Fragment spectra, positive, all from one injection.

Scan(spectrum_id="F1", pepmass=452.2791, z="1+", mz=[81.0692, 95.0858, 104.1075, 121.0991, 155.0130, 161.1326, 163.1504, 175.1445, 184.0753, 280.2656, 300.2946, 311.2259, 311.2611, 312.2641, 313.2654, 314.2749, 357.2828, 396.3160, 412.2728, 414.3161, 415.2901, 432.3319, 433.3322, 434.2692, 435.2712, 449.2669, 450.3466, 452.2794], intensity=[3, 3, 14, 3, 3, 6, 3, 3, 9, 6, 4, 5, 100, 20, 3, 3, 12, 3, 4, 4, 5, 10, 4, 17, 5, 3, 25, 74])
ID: The ion is C21H43NO7P+. Confidence 0.98. RT 412 s.
Fragment ions: m/z 104.1075 C5H14NO+; m/z 161.1326 C12H17+; m/z 184.0753 C12H10NO+; m/z 280.2656 C18H34NO+ (loss of C3H9O6P); m/z 311.2611 C19H35O3+ (loss of C2H8NO4P); m/z 434.2692 C21H41NO6P+ (loss of H2O); m/z 452.2794 C21H43NO7P+ (precursor)

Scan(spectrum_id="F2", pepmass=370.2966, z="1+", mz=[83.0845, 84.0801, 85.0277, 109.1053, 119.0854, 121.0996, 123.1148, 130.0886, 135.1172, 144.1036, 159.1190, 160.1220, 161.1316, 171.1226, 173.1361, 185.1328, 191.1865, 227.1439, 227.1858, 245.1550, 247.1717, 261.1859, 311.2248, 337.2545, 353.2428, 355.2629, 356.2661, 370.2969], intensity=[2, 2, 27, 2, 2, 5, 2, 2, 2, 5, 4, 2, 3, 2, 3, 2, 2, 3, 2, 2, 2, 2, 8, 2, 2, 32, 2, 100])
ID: Fragments are those of a acylcarnitine. Mass fits CAR 14:1, C21H39NO4, as [M+H]+. The chain is known only by its carbons and double bonds. RT 392 s.
Fragment ions: m/z 83.0845 C6H11+; m/z 84.0801 C5H10N+; m/z 85.0277 C4H5O2+; m/z 119.0854 C9H11+; m/z 135.1172 C10H15+; m/z 185.1328 C14H17+ (loss of C7H23NO4); m/z 370.2969 C21H40NO4+ (precursor)

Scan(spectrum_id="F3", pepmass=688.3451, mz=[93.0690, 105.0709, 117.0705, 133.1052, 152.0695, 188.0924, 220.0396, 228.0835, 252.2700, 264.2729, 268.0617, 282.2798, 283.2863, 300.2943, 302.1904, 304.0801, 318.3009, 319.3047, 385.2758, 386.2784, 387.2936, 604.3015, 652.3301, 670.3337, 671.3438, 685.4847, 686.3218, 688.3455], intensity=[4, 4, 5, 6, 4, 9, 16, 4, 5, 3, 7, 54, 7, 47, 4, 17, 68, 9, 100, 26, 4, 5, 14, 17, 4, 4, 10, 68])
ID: Not annotated. RT 418 s.

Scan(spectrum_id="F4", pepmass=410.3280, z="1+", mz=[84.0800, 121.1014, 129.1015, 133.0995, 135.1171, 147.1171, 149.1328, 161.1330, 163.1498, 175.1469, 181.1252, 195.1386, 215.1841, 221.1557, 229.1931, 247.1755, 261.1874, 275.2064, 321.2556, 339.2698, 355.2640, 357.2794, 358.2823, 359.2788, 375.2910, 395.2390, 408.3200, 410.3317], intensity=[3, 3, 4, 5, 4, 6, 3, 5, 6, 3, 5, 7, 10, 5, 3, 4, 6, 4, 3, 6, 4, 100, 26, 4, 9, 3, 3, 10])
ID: Neutral formula C24H40O4 ([M+NH4]+); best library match Deoxycholic acid, SMILES CC(CCC(=O)O)C1CCC2C3CCC4CC(O)CCC4(C)C3CC(O)C12C. The isomer ChenoDeoxyCholic acid (CC(CCC(=O)O)C1CCC2C3C(O)CC4CC(O)CCC4(C)C3CCC12C) fits about as well. RT 406 s.
Fragment ions: m/z 121.1014 C9H13+; m/z 135.1171 C10H15+; m/z 147.1171 C11H15+; m/z 149.1328 C11H17+; m/z 161.1330 C12H17+; m/z 195.1386 C12H19O2+; m/z 221.1557 C14H21O2+ (loss of C10H23NO2); m/z 339.2698 C24H35O+ (loss of H9NO3); m/z 357.2794 C24H37O2+ (loss of 2 H2O + NH3); m/z 375.2910 C24H39O3+ (loss of H2O + NH3); m/z 410.3317 C24H44NO4+ (precursor)

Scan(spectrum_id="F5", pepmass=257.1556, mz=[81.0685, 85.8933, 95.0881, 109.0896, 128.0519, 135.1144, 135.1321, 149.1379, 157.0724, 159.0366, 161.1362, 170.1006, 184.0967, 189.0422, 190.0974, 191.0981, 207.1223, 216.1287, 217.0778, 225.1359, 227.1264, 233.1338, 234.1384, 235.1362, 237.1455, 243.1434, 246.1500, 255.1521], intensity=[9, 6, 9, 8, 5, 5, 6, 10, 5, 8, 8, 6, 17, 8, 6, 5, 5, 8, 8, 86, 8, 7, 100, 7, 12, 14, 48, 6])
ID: Unknown. RT 410 s.

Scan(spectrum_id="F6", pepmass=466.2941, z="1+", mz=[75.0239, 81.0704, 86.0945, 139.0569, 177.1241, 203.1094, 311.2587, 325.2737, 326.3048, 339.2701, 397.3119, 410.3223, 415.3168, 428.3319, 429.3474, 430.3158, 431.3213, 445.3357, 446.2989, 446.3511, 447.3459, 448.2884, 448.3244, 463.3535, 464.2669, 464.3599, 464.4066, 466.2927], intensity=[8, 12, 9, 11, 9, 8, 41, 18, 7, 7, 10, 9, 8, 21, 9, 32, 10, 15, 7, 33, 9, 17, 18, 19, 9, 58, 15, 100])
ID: [M+H]+ of LPE 17:1, C22H44NO7P (rule-based lipid annotation). RT 420 s.
Fragment ions: m/z 81.0704 C6H9+; m/z 311.2587 C19H35O3+ (loss of C3H10NO4P); m/z 325.2737 C20H37O3+ (loss of C2H8NO4P); m/z 326.3048 C20H40NO2+ (loss of C2H5O5P); m/z 466.2927 C22H45NO7P+ (precursor)

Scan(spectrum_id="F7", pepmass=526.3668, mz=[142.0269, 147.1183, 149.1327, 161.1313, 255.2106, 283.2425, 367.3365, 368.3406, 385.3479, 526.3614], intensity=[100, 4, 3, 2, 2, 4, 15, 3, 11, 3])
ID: Unknown. RT 393 s.

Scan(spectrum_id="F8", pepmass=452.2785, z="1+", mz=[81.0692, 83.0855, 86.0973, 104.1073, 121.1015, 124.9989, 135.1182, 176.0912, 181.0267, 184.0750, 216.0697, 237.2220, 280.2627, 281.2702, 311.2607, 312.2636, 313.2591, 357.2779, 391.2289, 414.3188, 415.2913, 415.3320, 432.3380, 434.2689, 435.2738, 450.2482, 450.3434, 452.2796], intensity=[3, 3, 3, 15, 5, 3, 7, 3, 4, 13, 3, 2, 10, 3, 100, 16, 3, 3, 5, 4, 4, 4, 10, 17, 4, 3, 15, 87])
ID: The ion is C21H43NO7P+. Confidence 1.00. RT 413 s.
Fragment ions: m/z 104.1073 C5H14NO+; m/z 121.1015 C9H13+; m/z 135.1182 C10H15+; m/z 280.2627 C18H34NO+ (loss of C3H9O6P); m/z 311.2607 C19H35O3+ (loss of C2H8NO4P); m/z 434.2689 C21H41NO6P+ (loss of H2O); m/z 452.2796 C21H43NO7P+ (precursor)

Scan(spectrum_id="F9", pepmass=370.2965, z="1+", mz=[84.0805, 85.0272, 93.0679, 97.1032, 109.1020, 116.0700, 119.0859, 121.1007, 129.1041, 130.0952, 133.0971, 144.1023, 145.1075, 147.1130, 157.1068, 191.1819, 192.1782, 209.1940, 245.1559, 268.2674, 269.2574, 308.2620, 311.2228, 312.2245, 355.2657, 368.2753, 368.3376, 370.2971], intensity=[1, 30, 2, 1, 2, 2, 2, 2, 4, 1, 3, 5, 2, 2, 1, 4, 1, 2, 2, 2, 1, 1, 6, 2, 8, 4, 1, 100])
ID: Lipid: CAR 14:1 (C21H39NO4, [M+H]+). Double-bond position and branching are not determined. RT 395 s.
Fragment ions: m/z 109.1020 C8H13+; m/z 116.0700 C5H10NO2+; m/z 119.0859 C9H11+; m/z 121.1007 C9H13+; m/z 144.1023 C7H14NO2+; m/z 311.2228 C18H31O4+ (loss of C3H9N); m/z 370.2971 C21H40NO4+ (precursor)

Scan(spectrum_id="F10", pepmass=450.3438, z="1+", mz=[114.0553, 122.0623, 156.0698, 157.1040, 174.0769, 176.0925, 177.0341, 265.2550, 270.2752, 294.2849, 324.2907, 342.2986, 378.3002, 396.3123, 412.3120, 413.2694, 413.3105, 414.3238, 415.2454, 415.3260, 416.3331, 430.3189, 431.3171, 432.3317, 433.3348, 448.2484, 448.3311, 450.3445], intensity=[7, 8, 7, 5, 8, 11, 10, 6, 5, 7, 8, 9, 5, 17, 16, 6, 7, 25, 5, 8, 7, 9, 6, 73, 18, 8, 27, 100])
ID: Ion formula probably C23H48NO7+. Confidence 0.61. RT 386 s.
Fragment ions: m/z 114.0553 C5H8NO2+; m/z 174.0769 C7H12NO4+; m/z 176.0925 C7H14NO4+; m/z 324.2907 C20H38NO2+ (loss of C3H10O5); m/z 342.2986 C20H40NO3+ (loss of C3H8O4); m/z 378.3002 C23H40NO3+ (loss of H8O4); m/z 396.3123 C23H42NO4+ (loss of 3 H2O); m/z 414.3238 C23H44NO5+ (loss of 2 H2O); m/z 432.3317 C23H46NO6+ (loss of H2O); m/z 450.3445 C23H48NO7+ (precursor)

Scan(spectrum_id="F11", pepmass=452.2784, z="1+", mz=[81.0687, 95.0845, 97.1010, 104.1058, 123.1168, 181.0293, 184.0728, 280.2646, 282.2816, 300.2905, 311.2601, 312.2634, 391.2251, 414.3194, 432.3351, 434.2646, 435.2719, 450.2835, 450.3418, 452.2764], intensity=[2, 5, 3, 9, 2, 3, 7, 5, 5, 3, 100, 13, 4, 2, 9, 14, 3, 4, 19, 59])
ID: The ion is C21H43NO7P+. Confidence 1.00. RT 414 s.
Fragment ions: m/z 184.0728 C5H15NO4P+; m/z 280.2646 C18H34NO+ (loss of C3H9O6P); m/z 282.2816 C18H36NO+ (loss of C3H7O6P); m/z 311.2601 C19H35O3+ (loss of C2H8NO4P); m/z 434.2646 C21H41NO6P+ (loss of H2O); m/z 452.2764 C21H43NO7P+ (precursor)

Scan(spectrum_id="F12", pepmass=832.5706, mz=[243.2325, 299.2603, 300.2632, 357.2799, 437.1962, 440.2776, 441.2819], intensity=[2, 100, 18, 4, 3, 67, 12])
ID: Unknown. RT 409 s.

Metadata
Source: Mus musculus
Instrument: maXis
Study design: Fecal metabolomics of mice on high-fat or normal chow diet across NAFLD, NASH and HCC models, including knockouts of immune genes (Iga, Cd8a, Rag1) and antibiotic treatment. The design compares immune-deficient mice with wild-type controls and diets.
Treatment: high-fat diet
Genotype: Cd8a knockout
Extract: ethanol-water (9:1)
Method: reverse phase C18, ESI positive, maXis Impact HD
Health: NASH, obesity, CD8KO
Strain: C57Bl/6
Antibiotics: none
Material: feces
Time: 6 months
Title: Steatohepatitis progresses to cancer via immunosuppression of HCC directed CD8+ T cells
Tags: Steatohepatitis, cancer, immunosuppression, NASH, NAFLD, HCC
